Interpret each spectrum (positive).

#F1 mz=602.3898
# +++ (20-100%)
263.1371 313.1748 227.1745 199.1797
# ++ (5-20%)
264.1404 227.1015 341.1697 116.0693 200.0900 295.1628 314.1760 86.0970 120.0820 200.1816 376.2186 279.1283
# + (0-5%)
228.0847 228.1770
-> Ion C32H52N5O6+, likely [M+H]+ of C32H51N5O6; structure open. Likely class: Polypeptides. (p = 0.95). Observed at 263 s.
Annotated peaks: 376.2186 C15H30N5O6+; 341.1697 C16H25N2O6+; 313.1748 C15H25N2O5+; 279.1283 C9H19N4O6+; 227.1745 C12H23N2O2+; 227.1015 C10H15N2O4+; 199.1797 C11H23N2O+; 86.0970 C5H12N+

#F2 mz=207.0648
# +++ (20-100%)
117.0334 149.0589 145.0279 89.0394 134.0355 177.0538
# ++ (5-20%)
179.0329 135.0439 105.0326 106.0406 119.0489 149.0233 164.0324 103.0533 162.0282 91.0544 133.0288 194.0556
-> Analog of IsoFerulic acid (COc1ccc(C=CC(=O)O)cc1O); mass difference +12.0000, +C. Formula C11H10O4, [M+H]+. The scaffold is a hypothesis. Observed at 256 s.
Annotated peaks: 177.0538 C10H9O3+ (CH2O lost); 149.0589 C9H9O2+ (C2H2O2 lost); 145.0279 C9H5O2+ (C2H6O2 lost); 135.0439 C8H7O2+ (C3H4O2 lost); 134.0355 C8H6O2+•; 119.0489 C8H7O+ (C3H4O3 lost); 117.0334 C8H5O+ (C3H6O3 lost); 105.0326 C7H5O+ (C4H6O3 lost); 103.0533 C8H7+ (C3H4O4 lost); 91.0544 C7H7+ (C4H4O4 lost); 89.0394 C7H5+ (C4H6O4 lost)

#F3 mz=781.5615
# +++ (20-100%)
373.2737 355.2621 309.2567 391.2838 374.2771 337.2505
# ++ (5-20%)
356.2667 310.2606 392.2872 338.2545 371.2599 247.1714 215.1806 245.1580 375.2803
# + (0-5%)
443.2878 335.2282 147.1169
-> Ion formula C48H77O8+; adduct and structure open. Likely class: Steroids and steroid derivatives. (p = 1.00). Observed at 345 s.
Annotated peaks: 391.2838 C24H39O4+; 373.2737 C24H37O3+; 371.2599 C24H35O3+; 355.2621 C24H35O2+; 337.2505 C24H33O+; 309.2567 C23H33+; 147.1169 C11H15+

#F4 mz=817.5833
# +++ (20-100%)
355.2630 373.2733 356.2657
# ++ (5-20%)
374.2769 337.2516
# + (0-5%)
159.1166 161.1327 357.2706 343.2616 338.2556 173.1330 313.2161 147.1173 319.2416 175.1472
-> Ion formula C48H81O10+; adduct and structure open. Likely class: Steroids and steroid derivatives. (p = 1.00). Observed at 292 s.
Annotated peaks: 373.2733 C24H37O3+; 355.2630 C24H35O2+; 337.2516 C24H33O+; 159.1166 C12H15+
Chance of each structure for C24H40O5 [2M+H]+: cholic acid, CC(CCC(=O)O)C1CCC2C3C(O)CC4CC(O)CCC4(C)C3CC(O)C12C 30%; other 70%

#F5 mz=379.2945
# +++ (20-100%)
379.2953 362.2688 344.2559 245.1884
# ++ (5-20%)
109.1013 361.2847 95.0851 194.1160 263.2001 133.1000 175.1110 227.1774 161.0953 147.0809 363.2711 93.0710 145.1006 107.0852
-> Ion formula C22H39N2O3+; adduct and structure open. (p = 0.94). Observed at 288 s.
Annotated peaks: 379.2953 precursor; 362.2688 C22H36NO3+ (NH3 lost); 361.2847 C22H37N2O2+ (H2O lost); 344.2559 C22H34NO2+ (H2O + NH3 lost); 263.2001 C17H27O2+ (C5H12N2O lost); 245.1884 C17H25O+ (C5H14N2O2 lost); 194.1160 C11H16NO2+ (C11H23NO lost); 175.1110 C12H15O+; 161.0953 C11H13O+; 147.0809 C10H11O+; 145.1006 C11H13+; 133.1000 C10H13+; 109.1013 C8H13+; 107.0852 C8H11+; 95.0851 C7H11+

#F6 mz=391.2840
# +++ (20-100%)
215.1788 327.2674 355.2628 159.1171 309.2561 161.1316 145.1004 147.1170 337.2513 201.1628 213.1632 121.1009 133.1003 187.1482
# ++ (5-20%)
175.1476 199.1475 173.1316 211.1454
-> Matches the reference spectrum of 12-Ketolithocholic acid. Formula C24H38O4, ion [M+H]+, structure C1(C(C)CCC(=O)O)CCC2C3CCC4CC(O)CCC4(C)C3CC(=O)C12C. (Lipids and lipid-like molecules > Steroids and steroid derivatives). Observed at 327 s.
Annotated peaks: 355.2628 C24H35O2+ (2 H2O lost); 337.2513 C24H33O+ (3 H2O lost); 327.2674 C23H35O+ (CH2O2 + H2O lost); 309.2561 C23H33+ (CH6O4 lost); 215.1788 C16H23+ (C8H16O4 lost); 213.1632 C16H21+ (C8H18O4 lost); 201.1628 C15H21+ (C9H18O4 lost); 199.1475 C15H19+ (C9H20O4 lost); 187.1482 C14H19+; 175.1476 C13H19+; 173.1316 C13H17+; 161.1316 C12H17+; 159.1171 C12H15+; 147.1170 C11H15+; 145.1004 C11H13+; 133.1003 C10H13+; 121.1009 C9H13+

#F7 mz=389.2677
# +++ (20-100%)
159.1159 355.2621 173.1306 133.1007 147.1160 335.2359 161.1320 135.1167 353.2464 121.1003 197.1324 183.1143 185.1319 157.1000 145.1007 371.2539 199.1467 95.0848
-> Ion formula C24H37O4+; adduct and structure open. Likely class: Steroids and steroid derivatives. (p = 0.99). Observed at 299 s.
Annotated peaks: 353.2464 C24H33O2+ (2 H2O lost); 335.2359 C24H31O+ (3 H2O lost); 199.1467 C15H19+ (C9H18O4 lost); 197.1324 C15H17+ (C9H20O4 lost); 185.1319 C14H17+; 161.1320 C12H17+; 159.1159 C12H15+; 157.1000 C12H13+; 147.1160 C11H15+; 145.1007 C11H13+; 135.1167 C10H15+; 133.1007 C10H13+; 121.1003 C9H13+; 95.0848 C7H11+

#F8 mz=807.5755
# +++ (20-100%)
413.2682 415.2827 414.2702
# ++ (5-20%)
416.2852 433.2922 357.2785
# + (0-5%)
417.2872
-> Ion formula C48H80NaO8+; adduct and structure open. Likely class: Steroids and steroid derivatives. (p = 0.96). Observed at 363 s.
Annotated peaks: 357.2785 C24H37O2+

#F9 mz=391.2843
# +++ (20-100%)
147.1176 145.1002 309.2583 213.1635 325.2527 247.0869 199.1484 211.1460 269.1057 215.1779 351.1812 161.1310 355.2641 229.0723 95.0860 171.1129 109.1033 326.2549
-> Ion formula C24H39O4+; adduct and structure open. Likely class: Steroids and steroid derivatives. (p = 1.00). Observed at 361 s.
Annotated peaks: 355.2641 C24H35O2+ (2 H2O lost); 325.2527 C23H33O+ (CH6O3 lost); 309.2583 C23H33+ (CH6O4 lost); 215.1779 C16H23+ (C8H16O4 lost); 213.1635 C16H21+ (C8H18O4 lost); 199.1484 C15H19+ (C9H20O4 lost); 161.1310 C12H17+; 147.1176 C11H15+; 145.1002 C11H13+; 95.0860 C7H11+
Chance of each structure for C24H38O4 [M+H]+: 3a,7k-chenodeoxy-cholic-acid, CC(CCC(=O)O)C1CCC2C3C(=O)CC4CC(O)CCC4(C)C3CCC12C 4%; 7beta-Hydroxy-12-oxo-5beta-cholan-24-oic Acid, CC(CCC(=O)O)C1CCC2C3C(O)CC4CCCCC4(C)C3CC(=O)C12C 3%; 12alpha-hydroxy-3-oxo-5beta-cholan-24-oate, CC(CCC(=O)O)C1CCC2C3CCC4CC(=O)CCC4(C)C3CC(O)C12C 3%; other 90%

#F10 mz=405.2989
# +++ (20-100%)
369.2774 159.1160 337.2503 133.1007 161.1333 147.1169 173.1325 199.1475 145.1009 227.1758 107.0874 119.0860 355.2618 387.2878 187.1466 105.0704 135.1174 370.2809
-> Ion formula C25H41O4+; adduct and structure open. Likely class: Steroids and steroid derivatives. (p = 1.00). Observed at 351 s.
Annotated peaks: 387.2878 C25H39O3+ (H2O lost); 369.2774 C25H37O2+ (2 H2O lost); 355.2618 C24H35O2+ (CH6O2 lost); 337.2503 C24H33O+ (CH8O3 lost); 199.1475 C15H19+; 187.1466 C14H19+; 173.1325 C13H17+; 161.1333 C12H17+; 159.1160 C12H15+; 147.1169 C11H15+; 145.1009 C11H13+; 135.1174 C10H15+; 133.1007 C10H13+; 119.0860 C9H11+; 105.0704 C8H9+

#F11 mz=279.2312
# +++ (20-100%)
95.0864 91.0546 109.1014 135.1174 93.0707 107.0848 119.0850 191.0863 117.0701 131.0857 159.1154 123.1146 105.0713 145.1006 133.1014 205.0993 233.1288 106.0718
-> Ion formula C18H31O2+; adduct and structure open. (p = 1.00). Observed at 337 s.
Annotated peaks: 145.1006 C11H13+ (C7H18O2 lost); 135.1174 C10H15+ (C8H16O2 lost); 133.1014 C10H13+ (C8H18O2 lost); 131.0857 C10H11+ (C8H20O2 lost); 119.0850 C9H11+ (C9H20O2 lost); 117.0701 C9H9+ (C9H22O2 lost); 109.1014 C8H13+ (C10H18O2 lost); 107.0848 C8H11+ (C10H20O2 lost); 95.0864 C7H11+ (C11H20O2 lost); 93.0707 C7H9+ (C11H22O2 lost); 91.0546 C7H7+ (C11H24O2 lost)

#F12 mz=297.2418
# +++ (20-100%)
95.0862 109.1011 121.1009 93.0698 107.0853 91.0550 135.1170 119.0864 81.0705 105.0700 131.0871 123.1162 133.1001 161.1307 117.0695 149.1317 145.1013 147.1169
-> Ion formula C18H33O3+; adduct and structure open. (p = 1.00). Observed at 337 s.
Annotated peaks: 149.1317 C11H17+ (C7H16O3 lost); 147.1169 C11H15+ (C7H18O3 lost); 145.1013 C11H13+ (C7H20O3 lost); 135.1170 C10H15+ (C8H18O3 lost); 133.1001 C10H13+ (C8H20O3 lost); 123.1162 C9H15+ (C9H18O3 lost); 121.1009 C9H13+ (C9H20O3 lost); 119.0864 C9H11+ (C9H22O3 lost); 117.0695 C9H9+ (C9H24O3 lost); 109.1011 C8H13+ (C10H20O3 lost); 107.0853 C8H11+ (C10H22O3 lost); 105.0700 C8H9+ (C10H24O3 lost); 95.0862 C7H11+; 93.0698 C7H9+; 91.0550 C7H7+; 81.0705 C6H9+

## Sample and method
Organism or sample type: Mus musculus
Mass spectrometer: maXis
Run details: treatment: drinking water only (control); time: day after treatment: d18; material: feces; treatment stage: Post-treatment; method: C18 reverse phase, positive ESI LC-MS/MS
Accession: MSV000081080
